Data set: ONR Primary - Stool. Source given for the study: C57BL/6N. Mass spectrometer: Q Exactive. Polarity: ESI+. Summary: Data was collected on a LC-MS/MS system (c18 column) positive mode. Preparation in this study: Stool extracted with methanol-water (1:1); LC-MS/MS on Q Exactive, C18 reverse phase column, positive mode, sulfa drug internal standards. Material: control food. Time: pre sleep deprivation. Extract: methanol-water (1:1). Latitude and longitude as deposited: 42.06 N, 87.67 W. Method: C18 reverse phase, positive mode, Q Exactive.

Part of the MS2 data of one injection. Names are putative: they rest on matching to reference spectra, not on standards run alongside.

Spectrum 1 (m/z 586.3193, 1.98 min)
Vs, over 50%: [187.1075 [C8H15N2O3+]]
S, 15 to 50%: [70.0654 [C4H8N+] 86.0963 [C5H12N+] 157.1334 [C8H17N2O+] 185.1285 [C9H17N2O2+]]
M, 4 to 15%: [74.0602 [C3H8NO+] 185.0416 216.0973 [C8H14N3O4+] 267.0972 [C12H15N2O5+] 268.1645 [C13H22N3O3+] 301.1491 [C11H25O9+] 382.2071]
W, up to 4%: [167.0816 197.1285 198.0869 286.1740 329.0820 337.1875]
Interpretation: Likely formula C25H43N7O9 ([M+H]+, ion C25H44N7O9+). Class: Polypeptides.

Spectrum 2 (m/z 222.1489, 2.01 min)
Vs, over 50%: [163.0753 [C10H11O2+ (loss of C3H9N)] 222.1488 [precursor]]
S, 15 to 50%: [136.1120 [C9H14N+ (loss of C4H6O2)] 149.0596 [C9H9O2+ (loss of C4H11N)]]
M, 4 to 15%: [87.0442 [C4H7O2+] 91.0540 [C7H7+] 121.0646 [C8H9O+] 176.0699 205.1219 [C13H17O2+ (loss of NH3)]]
W, up to 4%: [120.0810 130.0651 131.0490 145.0647 158.0604 163.1227 177.0547 204.0670 204.1017]
Interpretation: Composition C13H20NO2+; not identified further.

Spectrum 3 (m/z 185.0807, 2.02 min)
Vs, over 50%: [153.0545 [C8H9O3+ (loss of CH4O)]]
S, 15 to 50%: [86.0964 125.0596 [C7H9O2+ (loss of C2H4O2)] 154.0625 [C8H10O3+•] 185.0810 [precursor]]
M, 4 to 15%: [70.0653 72.0804 110.0361 139.0388 [C7H7O3+ (loss of C2H6O)] 152.1182 170.0571]
W, up to 4%: [85.0279 111.0434 [C6H7O2+ (loss of C3H6O2)] 114.0544 124.1118 125.0959 155.0688 156.0805]
Interpretation: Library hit: 3,4,5-Trimethoxyphenol; C9H12O4; [M+H]+; c1(O)cc(OC)c(OC)c(OC)c1. Stereochemistry is not determined. Belongs to Benzenoids / Phenols.

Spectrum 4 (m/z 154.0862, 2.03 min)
Vs, over 50%: [108.0807 [C7H10N+ (loss of CH2O2)] 154.0861 [precursor]]
S, 15 to 50%: [72.9373 95.0491 [C6H7O+ (loss of C2H5NO)] 113.9636 126.0913 [C7H12NO+ (loss of CO)] 131.9741 136.0756 [C8H10NO+ (loss of H2O)] 140.0467]
M, 4 to 15%: [79.0543 [C6H7+ (loss of C2H5NO2)] 81.0700 [C6H9+ (loss of C2H3NO2)] 90.9475 91.0543 [C7H7+ (loss of CH5NO2)] 109.1011 111.0441 [C6H7O2+ (loss of C2H5N)] 125.0598 [C7H9O2+ (loss of CH3N)] 136.1118 137.0230]
Interpretation: Composition C8H12NO2+; not identified further.

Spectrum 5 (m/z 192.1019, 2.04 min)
Vs, over 50%: [146.0599 [C9H8NO+ (loss of C2H6O)] 146.0963 [C10H12N+ (loss of CH2O2)] 192.1013 [precursor]]
S, 15 to 50%: [105.0698 [C8H9+ (loss of C3H5NO2)] 118.0649 [C8H8N+ (loss of C3H6O2)] 133.1010 [C10H13+ (loss of CHNO2)] 174.0549]
M, 4 to 15%: [91.0542 [C7H7+] 103.0542 [C8H7+ (loss of C3H7NO2)] 131.0853 [C10H11+ (loss of CH3NO2)] 133.0648 [C9H9O+ (loss of C2H5NO)] 145.1004 147.0440 [C9H7O2+ (loss of C2H7N)] 148.0389 [C8H6NO2+ (loss of C3H8)] 161.0599 [C10H9O2+ (loss of CH5N)] 164.1068 [C10H14NO+ (loss of CO)] 175.1114]
W, up to 4%: [147.1001]
Interpretation: Composition C11H14NO2+; not identified further.
